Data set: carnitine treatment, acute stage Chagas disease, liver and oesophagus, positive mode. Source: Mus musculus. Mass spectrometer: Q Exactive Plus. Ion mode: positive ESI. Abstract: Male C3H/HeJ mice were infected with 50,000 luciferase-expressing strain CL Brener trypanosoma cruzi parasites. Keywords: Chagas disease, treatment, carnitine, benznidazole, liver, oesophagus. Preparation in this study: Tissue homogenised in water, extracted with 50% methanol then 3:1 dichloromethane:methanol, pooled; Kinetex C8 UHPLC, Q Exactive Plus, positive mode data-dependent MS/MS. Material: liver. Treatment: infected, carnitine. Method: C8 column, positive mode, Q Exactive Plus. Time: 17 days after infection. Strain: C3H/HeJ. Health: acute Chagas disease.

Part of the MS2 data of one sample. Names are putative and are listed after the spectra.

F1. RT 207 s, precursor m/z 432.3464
57.0705 5
67.0548 4
71.0861 3
81.0703 5
95.0857 4 C7H11+
103.0544 3 C8H7+
112.9999 22
120.0808 100 C8H10N+
121.0843 7
131.0490 3 C9H7O+
166.0860 54 C9H12NO2+
167.0896 5
169.0258 25
184.0734 3
188.1072 8
203.1175 5
216.1395 8
231.1487 5
375.2060 6
377.2219 2
415.1467 5
F2. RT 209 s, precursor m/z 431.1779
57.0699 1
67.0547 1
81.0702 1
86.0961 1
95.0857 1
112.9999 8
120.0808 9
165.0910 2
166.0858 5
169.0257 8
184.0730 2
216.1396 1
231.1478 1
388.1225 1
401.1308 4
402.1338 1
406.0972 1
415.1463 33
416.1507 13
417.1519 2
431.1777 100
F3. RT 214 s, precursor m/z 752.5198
55.0550 4 C4H7+
57.0342 3
57.0706 4 C4H9+
60.0815 6 C3H10N+
67.0548 9 C5H7+
69.0704 4 C5H9+
71.0735 4
71.0861 3
79.0548 7 C6H7+
81.0703 8 C6H9+
86.0968 30 C5H12N+
91.0546 9 C7H7+
93.0702 7 C7H9+
95.0858 6 C7H11+
98.9845 4
105.0701 5 C8H9+
107.0857 3
109.1014 2
119.0857 4
121.1013 3
124.9998 21 C2H6O4P+
131.0856 3
133.1009 3
184.0732 100 C5H15NO4P+
185.0768 6
361.2730 13 C23H37O3+
362.2758 3
364.2608 2
387.2882 3
389.3046 5 C25H41O3+
392.2918 4 C20H43NO4P+

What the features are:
F1 (432.3464): [M+H]+ of C27H45NO3; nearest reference CCCCCCCCCCCCCCCCCC(=O)NC(Cc1ccccc1)C(=O)O, or a close isomer. Chain isomers are possible.
F2 (431.1779): No confident match or formula.
F3 (752.5198): [M+H]+ of PC 34:5, C42H74NO8P (rule-based lipid annotation).
